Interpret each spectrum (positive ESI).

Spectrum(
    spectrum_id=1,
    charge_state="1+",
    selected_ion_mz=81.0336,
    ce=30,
    ions={53.0390: (0.88, "C4H5+ (loss of CO)"), 81.0337: (1.00, "C5H5O+ precursor")}
)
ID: Composition C5H5O+; not identified further. Retention time: 156 s.

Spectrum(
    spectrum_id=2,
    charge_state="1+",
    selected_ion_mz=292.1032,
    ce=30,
    ions={61.0286: 0.04, 69.0335: (0.06, "C4H5O+"), 85.0286: (0.76, "C4H5O2+"), 91.0389: (0.09, "C3H7O3+"), 95.0129: 0.03, 97.0286: (0.15, "C5H5O2+"), 109.0285: 0.03, 113.0235: (1.00, "C5H5O3+"), 127.0392: (0.28, "C6H7O3+"), 130.0497: 0.07, 145.0496: (0.52, "C6H9O4+"), 163.0608: (0.13, "C6H11O5+"), 180.0865: (0.13, "C6H14NO5+")}
)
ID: Composition C11H18NO8+; not identified further. Likely class: Organooxygen compounds. Retention time: 156 s.

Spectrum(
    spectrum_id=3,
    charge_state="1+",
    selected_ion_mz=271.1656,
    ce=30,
    ions={70.0653: (0.13, "C4H8N+"), 86.0965: (0.08, "C5H12N+"), 116.0708: (1.00, "C5H10NO2+"), 128.1071: (0.19, "C7H14NO+"), 156.1020: 0.03}
)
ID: Ion C13H23N2O4+, likely [M+H]+ of C13H22N2O4; structure open. Likely class: Carboxylic acids and derivatives. Retention time: 157 s.
Structure candidates for C13H22N2O4 [M+H]+, most likely first: CC(=O)NC(CC(C)C)C(=O)N1CCCC1C(=O)O: 0.10; CCC(C)C(NC(C)=O)C(=O)N1CCCC1C(=O)O (in silico): 0.07; something else: 0.83

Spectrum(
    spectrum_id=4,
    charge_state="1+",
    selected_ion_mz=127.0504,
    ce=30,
    ions={56.0498: (0.01, "C3H6N+ (loss of C2HNO2)"), 69.0335: 0.01, 82.0288: (0.01, "C4H4NO+ (loss of CH3NO)"), 84.0446: (0.08, "C4H6NO+ (loss of HNCO)"), 109.0293: 0.02, 109.0398: (0.07, "C5H5N2O+ (loss of H2O)"), 110.0238: (0.28, "C5H4NO2+ (loss of NH3)"), 127.0503: (1.00, "C5H7N2O2+ precursor")}
)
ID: Thymine, C5H6N2O2, [M+H]+, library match (level 2). SMILES Cc1cnc(O)nc1O. Compound class: Diazines. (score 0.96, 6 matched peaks). Retention time: 157 s.

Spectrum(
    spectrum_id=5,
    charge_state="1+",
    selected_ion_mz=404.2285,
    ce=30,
    ions={85.0285: (0.20, "C4H5O2+"), 97.0285: (0.17, "C5H5O2+"), 107.0857: (0.27, "C8H11+"), 121.1014: (0.25, "C9H13+"), 123.0807: (0.28, "C8H11O+"), 147.1171: (0.23, "C11H15+"), 149.0964: (0.37, "C10H13O+"), 151.0758: (0.14, "C9H11O2+"), 161.1328: (0.15, "C12H17+"), 165.1277: (0.42, "C11H17O+"), 167.1068: (0.20, "C10H15O2+"), 175.0395: (0.15, "C10H7O3+"), 183.1385: (0.18, "C11H19O2+"), 189.1276: (0.26, "C13H17O+"), 207.0656: (1.00, "C11H11O4+"), 207.1382: (0.89, "C13H19O2+"), 225.1485: (0.18, "C13H21O3+"), 369.1175: 0.19}
)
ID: Ion C19H34NO8+, likely [M+NH4]+ of C19H30O8; structure open. Retention time: 157 s.
Structure candidates for C19H30O8 [M+NH4]+, most likely first: CC(=O)C=CC12OC1(C)CC(OC1OC(CO)C(O)C(O)C1O)CC2(C)C: 0.09; Sonchuionoside C, CC(=O)C=CC1=C(C)C(O)C(OC2OC(CO)C(O)C(O)C2O)CC1(C)C: 0.03; something else: 0.88

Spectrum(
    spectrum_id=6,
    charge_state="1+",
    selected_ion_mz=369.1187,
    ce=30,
    ions={97.0286: (0.10, "C5H5O2+"), 147.0442: (0.05, "C9H7O2+"), 175.0392: (0.25, "C10H7O3+"), 207.0654: (1.00, "C11H11O4+")}
)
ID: Composition C17H21O9+; not identified further. Likely class: Cinnamic acids and derivatives. Retention time: 157 s.

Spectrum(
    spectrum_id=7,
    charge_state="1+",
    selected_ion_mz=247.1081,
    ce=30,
    ions={130.0653: (0.29, "C9H8N+ indolylmethyl (quinolinium)"), 132.0811: (0.05, "C9H10N+ from *Cc1c[nH]c2ccccc12"), 146.0602: (0.13, "C9H8NO+"), 159.0919: (0.70, "C10H11N2+ tryptophan immonium"), 170.0603: (0.07, "C11H8NO+ (loss of C2H7NO2)"), 184.0759: (0.04, "C12H10NO+ (loss of CH5NO2)"), 187.0868: (0.16, "C11H11N2O+ (loss of C2H4O2)"), 188.0708: (1.00, "C11H10NO2+ from *C(Cc1c[nH]c2ccccc12)C(=O)O"), 201.1025: (0.97, "C12H13N2O+ (loss of CH2O2)"), 205.0974: (0.34, "C11H13N2O2+ (loss of C2H2O)"), 229.0975: (0.14, "C13H13N2O2+ (loss of H2O)"), 247.1082: (0.10, "C13H15N2O3+ precursor")}
)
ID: N-Acetyltryptophan, C13H14N2O3, [M+H]+, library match (level 2). SMILES OC(=O)C(Cc1c[nH]c2ccccc12)N=C(C)O. (Organic acids and derivatives > Carboxylic acids and derivatives). Retention time: 158 s.

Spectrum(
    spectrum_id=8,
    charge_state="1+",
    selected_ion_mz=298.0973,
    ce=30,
    ions={61.0110: (0.05, "C2H5S+"), 119.1069: 0.07, 124.0396: 0.09, 136.0620: (1.00, "C5H6N5+ protonated adenine"), 145.0320: (0.04, "C6H9O2S+"), 163.0426: (0.03, "C6H11O3S+ from *C1OC(CSC)C(O)C1O"), 298.0980: (0.11, "C11H16N5O3S+ precursor")}
)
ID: Neutral formula C11H15N5O3S ([M+H]+); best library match 5'-methylthioadenosine, SMILES c1(N)ncnc2c1ncn2C1OC(CSC)C(O)C1O. (Nucleosides, nucleotides, and analogues / 5-deoxyribonucleosides). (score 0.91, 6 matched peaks). Retention time: 158 s.

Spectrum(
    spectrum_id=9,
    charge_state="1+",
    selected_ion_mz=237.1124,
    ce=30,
    ions={83.0493: (0.16, "C5H7O+"), 85.0286: (1.00, "C4H5O2+"), 111.0440: (0.07, "C6H7O2+"), 125.0599: (0.28, "C7H9O2+"), 135.0806: (0.33, "C9H11O+"), 149.0961: (0.04, "C10H13O+ (loss of C3H4O3)"), 153.0550: (0.11, "C8H9O3+ (loss of C5H8O)"), 153.0912: (0.31, "C9H13O2+ (loss of C4H4O2)"), 159.0805: (0.08, "C11H11O+ (loss of C2H6O3)"), 177.0913: (0.48, "C11H13O2+ (loss of C2H4O2)"), 179.0706: (0.06, "C10H11O3+ (loss of C3H6O)"), 181.0492: (0.08, "C9H9O4+ (loss of C4H8)"), 191.1070: (0.18, "C12H15O2+ (loss of CH2O2)"), 195.1020: (0.14, "C11H15O3+ (loss of C2H2O)"), 209.1175: (0.42, "C12H17O3+ (loss of CO)"), 219.1019: (0.45, "C13H15O3+ (loss of H2O)"), 237.1120: (0.32, "C13H17O4+ precursor")}
)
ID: Ion C13H17O4+, likely [M+H]+ of C13H16O4; structure open. Retention time: 158 s.
Structure candidates for C13H16O4 [M+H]+, most likely first: CC1(C)CC(=O)C2=C(C1)OC1OC(=O)CC21C: 0.08; CC1(C)CC(=O)C2=C(C1)OC1(C)OC(=O)CC21: 0.05; something else: 0.87

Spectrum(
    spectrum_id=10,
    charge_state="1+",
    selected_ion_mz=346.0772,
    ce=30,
    ions={110.0238: (0.21, "C5H4NO2+"), 170.0450: (0.39, "C7H8NO4+"), 176.0348: (0.06, "C9H6NO3+"), 179.0341: (0.04, "C9H7O4+"), 182.0447: 0.04, 194.0451: (0.39, "C9H8NO4+"), 198.0397: 0.03, 210.0398: (0.09, "C9H8NO5+"), 236.0555: 0.04, 240.0498: (0.04, "C10H10NO6+"), 242.0664: (0.04, "C10H12NO6+"), 254.0661: (0.82, "C11H12NO6+ (loss of C2H4O4)"), 268.0459: 0.04, 270.0610: (0.09, "C11H12NO7+ (loss of C2H4O3)"), 282.0605: 0.04, 298.0556: (0.06, "C12H12NO8+ (loss of CH4O2)"), 328.0665: (1.00, "C13H14NO9+ (loss of H2O)"), 346.0777: (0.31, "C13H16NO10+ precursor")}
)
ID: Composition C13H16NO10+; not identified further. Retention time: 159 s.

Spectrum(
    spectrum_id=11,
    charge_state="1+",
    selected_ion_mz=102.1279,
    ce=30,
    ions={58.0655: (0.07, "C3H8N+ (loss of C3H8)"), 60.0812: 0.01, 72.0809: (0.03, "C4H10N+ (loss of C2H6)"), 74.0965: (0.18, "C4H12N+ (loss of C2H4)"), 102.1279: (1.00, "C6H16N+ precursor")}
)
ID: Ion C6H16N+, likely [M+H]+ of C6H15N; structure open. Likely class: Organonitrogen compounds. Retention time: 159 s.
Structure candidates for C6H15N [M+H]+, most likely first: Triethylamine, CCN(CC)CC: 0.45; something else: 0.55

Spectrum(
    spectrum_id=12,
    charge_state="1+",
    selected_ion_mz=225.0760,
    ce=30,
    ions={81.0336: (0.11, "C5H5O+"), 95.0493: (1.00, "C6H7O+"), 105.0702: (0.10, "C8H9+"), 107.0493: (0.14, "C7H7O+"), 109.0650: (0.11, "C7H9O+"), 119.0494: (0.16, "C8H7O+"), 121.0286: (0.11, "C7H5O2+"), 123.0443: (0.11, "C7H7O2+"), 133.0650: (0.14, "C9H9O+ (loss of C2H4O4)"), 135.0443: (0.11, "C8H7O2+ (loss of C3H6O3)"), 137.0600: (0.10, "C8H9O2+ (loss of C3H4O3)"), 147.0440: (0.13, "C9H7O2+ (loss of C2H6O3)"), 149.0962: 0.15, 161.0597: (0.11, "C10H9O2+ (loss of CH2O2 + H2O)"), 164.0708: 0.13, 175.0392: (0.26, "C10H7O3+ (loss of CH6O2)"), 207.0650: (0.44, "C11H11O4+ (loss of H2O)"), 208.0606: 0.10}
)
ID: Composition C11H13O5+; not identified further. Retention time: 159 s.

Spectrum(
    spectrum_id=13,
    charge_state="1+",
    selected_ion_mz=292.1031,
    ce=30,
    ions={61.0288: 0.04, 69.0337: (0.10, "C4H5O+"), 85.0285: (0.75, "C4H5O2+"), 91.0388: (0.09, "C3H7O3+"), 95.0127: 0.04, 97.0286: (0.14, "C5H5O2+"), 99.0440: 0.03, 113.0235: (1.00, "C5H5O3+"), 127.0389: (0.20, "C6H7O3+"), 145.0496: (0.48, "C6H9O4+"), 163.0605: (0.10, "C6H11O5+"), 180.0872: (0.10, "C6H14NO5+")}
)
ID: Composition C11H18NO8+; not identified further. Likely class: Organooxygen compounds. Retention time: 160 s.

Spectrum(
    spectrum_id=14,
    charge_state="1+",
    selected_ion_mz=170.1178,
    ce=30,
    ions={55.0546: (0.34, "C4H7+"), 67.0545: (0.20, "C5H7+"), 79.0544: (0.28, "C6H7+ (loss of C3H9NO2)"), 81.0700: (0.12, "C6H9+ (loss of C3H7NO2)"), 83.0856: (0.64, "C6H11+ (loss of C3H5NO2)"), 86.0601: (0.11, "C4H8NO+ (loss of C5H8O)"), 93.0699: (0.15, "C7H9+ (loss of C2H7NO2)"), 97.1013: (0.96, "C7H13+ (loss of C2H3NO2)"), 107.0856: (0.72, "C8H11+ (loss of CH5NO2)"), 110.0602: (0.80, "C6H8NO+ (loss of C3H8O)"), 124.0759: (1.00, "C7H10NO+ (loss of C2H6O)"), 124.1122: (0.36, "C8H14N+ (loss of CH2O2)"), 125.0963: (0.85, "C8H13O+ (loss of CH3NO)"), 135.0805: (0.39, "C9H11O+ (loss of H2O + NH3)"), 142.1228: (0.37, "C8H16NO+ (loss of CO)"), 152.0708: 0.56, 153.0910: (0.22, "C9H13O2+ (loss of NH3)"), 170.1174: (0.69, "C9H16NO2+ precursor")}
)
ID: Composition C9H16NO2+; not identified further. Retention time: 160 s.

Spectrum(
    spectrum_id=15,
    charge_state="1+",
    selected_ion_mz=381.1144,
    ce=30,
    ions={110.0239: (0.06, "C5H4NO2+"), 170.0449: (0.20, "C7H8NO4+"), 194.0452: (0.15, "C9H8NO4+"), 208.0604: (0.04, "C10H10NO4+"), 210.0398: 0.03, 242.0656: 0.04, 250.0353: 0.03, 254.0663: (0.52, "C11H12NO6+"), 268.0457: 0.04, 270.0611: (0.08, "C11H12NO7+"), 282.0610: 0.03, 298.0544: 0.04, 310.0573: 0.03, 328.0667: (1.00, "C13H14NO9+ (loss of 2 H2O + NH3)"), 346.0774: (0.87, "C13H16NO10+ (loss of H2O + NH3)")}
)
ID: Tentative composition C13H21N2O11+. Retention time: 160 s.

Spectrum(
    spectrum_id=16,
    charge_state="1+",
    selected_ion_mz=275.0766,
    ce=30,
    ions={61.0288: (0.06, "C2H5O2+"), 69.0337: (0.09, "C4H5O+"), 73.0284: 0.04, 85.0285: (0.85, "C4H5O2+"), 91.0392: (0.07, "C3H7O3+"), 95.0130: (0.11, "C5H3O2+"), 97.0286: (0.16, "C5H5O2+"), 99.0442: (0.04, "C5H7O2+"), 109.0287: (0.07, "C6H5O2+"), 113.0234: (1.00, "C5H5O3+"), 127.0392: (0.24, "C6H7O3+"), 144.0446: 0.08, 145.0497: (0.35, "C6H9O4+"), 163.0604: (0.05, "C6H11O5+")}
)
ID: Ion C11H15O8+, likely [M+H]+ of C11H14O8; structure open. Likely class: Organooxygen compounds. Retention time: 160 s.
Structure candidates for C11H14O8 [M+H]+, most likely first: Erigeroside, O=c1ccocc1OC1OC(CO)C(O)C(O)C1O: 0.22; O=C(OC1OC(CO)C(O)C(O)C1O)c1ccco1 (in silico): 0.13; something else: 0.65

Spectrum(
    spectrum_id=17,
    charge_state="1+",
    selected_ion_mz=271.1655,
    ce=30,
    ions={70.0653: (0.15, "C4H8N+"), 86.0966: (0.09, "C5H12N+"), 91.0544: (0.04, "C7H7+"), 116.0708: (1.00, "C5H10NO2+"), 128.1071: (0.22, "C7H14NO+"), 156.1021: 0.04, 217.1228: 0.03}
)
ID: Ion C13H23N2O4+, likely [M+H]+ of C13H22N2O4; structure open. Likely class: Carboxylic acids and derivatives. Retention time: 160 s.
Structure candidates for C13H22N2O4 [M+H]+, most likely first: CC(=O)NC(CC(C)C)C(=O)N1CCCC1C(=O)O: 0.10; CCC(C)C(NC(C)=O)C(=O)N1CCCC1C(=O)O (in silico): 0.07; something else: 0.83

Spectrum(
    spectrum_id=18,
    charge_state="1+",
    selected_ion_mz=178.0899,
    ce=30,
    ions={55.0546: (0.04, "C4H7+"), 69.0701: (0.37, "C5H9+"), 71.9904: (0.04, "C2H2NS+"), 97.0649: 0.04, 114.0373: (0.30, "C5H8NS+ (loss of C2H8O2)"), 114.0915: (0.13, "C6H12NO+ (loss of CH4OS)"), 119.0529: (0.05, "C5H11OS+ (loss of C2H5NO)"), 133.0683: (0.14, "C6H13OS+ (loss of CH3NO)"), 161.0632: (1.00, "C7H13O2S+ (loss of NH3)"), 178.0891: (0.06, "C7H16NO2S+ precursor")}
)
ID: Ion C7H16NO2S+, likely [M+H]+ of C7H15NO2S; structure open. Retention time: 161 s.

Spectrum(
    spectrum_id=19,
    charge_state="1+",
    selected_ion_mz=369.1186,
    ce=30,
    ions={97.0285: (0.07, "C5H5O2+"), 147.0441: (0.05, "C9H7O2+"), 175.0392: (0.25, "C10H7O3+"), 207.0654: (1.00, "C11H11O4+")}
)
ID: Composition C17H21O9+; not identified further. Likely class: Cinnamic acids and derivatives. Retention time: 161 s.

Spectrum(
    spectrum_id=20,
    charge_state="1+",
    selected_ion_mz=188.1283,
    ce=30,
    ions={79.0544: (0.05, "C6H7+"), 83.0858: (0.09, "C6H11+"), 97.1014: (0.17, "C7H13+ (loss of C2H5NO3)"), 107.0856: (0.21, "C8H11+ (loss of CH7NO3)"), 118.0651: (0.10, "C8H8N+ (loss of CH10O3)"), 124.1123: (0.13, "C8H14N+ (loss of CH2O2 + H2O)"), 125.0963: (0.27, "C8H13O+ (loss of CH5NO2)"), 128.0343: 0.06, 128.0706: (0.07, "C6H10NO2+ (loss of C3H8O)"), 135.0805: (0.18, "C9H11O+ (loss of 2 H2O + NH3)"), 142.1231: (0.21, "C8H16NO+ (loss of CH2O2)"), 144.0809: 0.15, 146.0603: 0.75, 152.1074: (0.05, "C9H14NO+ (loss of 2 H2O)"), 153.0911: (0.15, "C9H13O2+ (loss of H2O + NH3)"), 170.0606: 0.17, 170.0818: 0.21, 170.1177: (1.00, "C9H16NO2+ (loss of H2O)")}
)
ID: Ion C9H18NO3+, likely [M+H]+ of C9H17NO3; structure open. Retention time: 161 s.

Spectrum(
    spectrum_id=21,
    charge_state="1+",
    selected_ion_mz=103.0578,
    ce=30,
    ions={55.0547: (0.03, "C4H7+ (loss of CH4S)"), 61.0110: (0.67, "C2H5S+ (loss of C3H6)"), 75.1000: 0.03, 103.0578: (1.00, "C5H11S+ precursor")}
)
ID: Composition C5H11S+; not identified further. Retention time: 161 s.
Structure candidates for C5H12OS [M+H-H2O]+, most likely first: 4-methylsulanylbutan-2-ol, CSCCC(C)O: 0.21; 4-(Methylthio)butanol, CSCCCCO: 0.07; something else: 0.72

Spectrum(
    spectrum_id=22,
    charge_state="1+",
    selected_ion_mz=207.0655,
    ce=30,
    ions={91.0543: (0.12, "C7H7+"), 119.0493: (0.41, "C8H7O+ (loss of C3H4O3)"), 119.0857: 0.03, 121.1013: 0.11, 147.0442: (0.46, "C9H7O2+ (loss of C2H4O2)"), 147.1168: 0.05, 149.0962: 0.08, 157.0397: 0.05, 161.1326: 0.09, 162.0552: 0.04, 171.1170: 0.05, 175.0392: (1.00, "C10H7O3+ (loss of CH4O)"), 179.0703: (0.05, "C10H11O3+ (loss of CO)"), 189.1277: 0.12, 192.0418: (0.11, "C10H8O4+•"), 207.0654: (0.63, "C11H11O4+ precursor")}
)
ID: Composition C11H11O4+; not identified further. Likely class: Cinnamic acids and derivatives. Possibly formed in the source. Retention time: 161 s.

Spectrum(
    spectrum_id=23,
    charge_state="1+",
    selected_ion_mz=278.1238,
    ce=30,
    ions={81.0336: (1.00, "C5H5O+")}
)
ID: Ion C11H20NO7+, likely [M+NH4]+ of C11H16O7; structure open. Likely class: Organooxygen compounds. Retention time: 162 s.
Structure candidates for C11H16O7 [M+NH4]+, most likely first: 2-(furan-2-ylmethoxy)-6-(hydroxymethyl)oxane-3,4,5-triol, OCC1OC(OCc2ccco2)C(O)C(O)C1O (in silico): 0.19; beta-Furfuryl-beta-glucoside, OCC1OC(OCc2ccoc2)C(O)C(O)C1O: 0.06; something else: 0.75

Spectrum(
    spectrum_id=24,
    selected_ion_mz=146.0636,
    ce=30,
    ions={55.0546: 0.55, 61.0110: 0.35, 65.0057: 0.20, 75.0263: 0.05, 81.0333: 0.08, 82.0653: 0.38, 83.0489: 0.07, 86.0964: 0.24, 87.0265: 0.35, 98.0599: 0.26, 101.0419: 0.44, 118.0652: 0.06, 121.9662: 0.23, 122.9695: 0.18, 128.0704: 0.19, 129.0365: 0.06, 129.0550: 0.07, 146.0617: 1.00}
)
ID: No annotation. Retention time: 162 s.

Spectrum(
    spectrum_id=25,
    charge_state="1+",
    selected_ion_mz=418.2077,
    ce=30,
    ions={85.0285: (0.06, "C4H5O2+"), 137.0962: 0.03, 139.0755: (0.08, "C8H11O2+"), 161.0962: (0.07, "C11H13O+"), 203.1069: (0.16, "C13H15O2+"), 221.1175: (0.38, "C13H17O3+"), 239.1280: (1.00, "C13H19O4+")}
)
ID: Ion C19H32NO9+, likely [M+NH4]+ of C19H28O9; structure open. Retention time: 162 s.
Structure candidates for C19H28O9 [M+NH4]+, most likely first: CC(=O)C=CC12OC1(C)C(=O)C(OC1OC(CO)C(O)C(O)C1O)CC2(C)C: 0.21; Hexose +, CC1=CC(=O)CC(C)(C)C1(O)C=CC(=O)COC1OC(CO)C(O)C(O)C1O: 0.08; CC(=O)C=CC12OC1(C)C(OC1OC(CO)C(O)C(O)C1O)C(=O)CC2(C)C (in silico): 0.06; something else: 0.65

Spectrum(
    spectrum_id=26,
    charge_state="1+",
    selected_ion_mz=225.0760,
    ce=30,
    ions={91.0544: (0.05, "C7H7+ benzyl/tropylium"), 95.0492: 0.06, 119.0493: (0.21, "C8H7O+"), 147.0443: (0.26, "C9H7O2+ coumaroyl acylium"), 175.0392: (0.76, "C10H7O3+ (loss of CH6O2)"), 192.0419: (0.16, "C10H8O4+•"), 207.0655: (1.00, "C11H11O4+ (loss of H2O)")}
)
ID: C11H12O5, seen as [M+H]+. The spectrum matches Sinapic acid, COc1cc(C=CC(=O)O)cc(OC)c1O (MSI level 2). Belongs to Phenylpropanoids and polyketides > Cinnamic acids and derivatives. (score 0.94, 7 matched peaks). Retention time: 163 s.

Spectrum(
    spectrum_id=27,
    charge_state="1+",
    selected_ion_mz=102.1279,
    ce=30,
    ions={56.0498: 0.01, 58.0655: (0.08, "C3H8N+ (loss of C3H8)"), 72.0810: (0.03, "C4H10N+ (loss of C2H6)"), 74.0966: (0.17, "C4H12N+ (loss of C2H4)"), 84.0447: 0.01, 102.1279: (1.00, "C6H16N+ precursor")}
)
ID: Ion C6H16N+, likely [M+H]+ of C6H15N; structure open. Likely class: Organonitrogen compounds. Retention time: 163 s.
Structure candidates for C6H15N [M+H]+, most likely first: Triethylamine, CCN(CC)CC: 0.45; something else: 0.55

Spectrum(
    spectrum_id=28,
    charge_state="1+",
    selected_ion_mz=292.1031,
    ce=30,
    ions={61.0287: (0.05, "C2H5O2+"), 69.0336: (0.08, "C4H5O+"), 85.0286: (0.78, "C4H5O2+"), 91.0391: (0.10, "C3H7O3+"), 95.0127: (0.04, "C5H3O2+"), 97.0286: (0.15, "C5H5O2+"), 109.0283: (0.04, "C6H5O2+"), 113.0235: (1.00, "C5H5O3+"), 127.0391: (0.25, "C6H7O3+"), 130.0502: 0.06, 145.0497: (0.50, "C6H9O4+"), 163.0603: (0.13, "C6H11O5+"), 180.0869: (0.14, "C6H14NO5+"), 228.0806: 0.04}
)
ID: Composition C11H18NO8+; not identified further. Likely class: Organooxygen compounds. Retention time: 163 s.

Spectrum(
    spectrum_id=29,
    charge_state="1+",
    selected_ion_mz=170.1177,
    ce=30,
    ions={55.0546: (0.29, "C4H7+"), 67.0544: (0.25, "C5H7+"), 79.0543: (0.29, "C6H7+ (loss of C3H9NO2)"), 81.0700: (0.13, "C6H9+ (loss of C3H7NO2)"), 83.0856: (0.66, "C6H11+ (loss of C3H5NO2)"), 86.0600: (0.14, "C4H8NO+ (loss of C5H8O)"), 93.0700: (0.19, "C7H9+ (loss of C2H7NO2)"), 97.1013: (0.98, "C7H13+ (loss of C2H3NO2)"), 107.0856: (0.84, "C8H11+ (loss of CH5NO2)"), 110.0602: (0.27, "C6H8NO+ (loss of C3H8O)"), 124.0758: (0.38, "C7H10NO+ (loss of C2H6O)"), 124.1122: (0.42, "C8H14N+ (loss of CH2O2)"), 125.0963: (1.00, "C8H13O+ (loss of CH3NO)"), 135.0805: (0.46, "C9H11O+ (loss of H2O + NH3)"), 142.1229: (0.51, "C8H16NO+ (loss of CO)"), 152.0708: 0.27, 153.0911: (0.24, "C9H13O2+ (loss of NH3)"), 170.1173: (0.91, "C9H16NO2+ precursor")}
)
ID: Composition C9H16NO2+; not identified further. Retention time: 163 s.

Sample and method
Source: Arabidopsis thaliana
Mass spectrometer: Thermo Q Exactive HF hybrid Orbitrap
Material: plant tissue
Method: HILIC amide, positive mode
Study: Arabidopsis Nit1 knockout metabolomics
Repository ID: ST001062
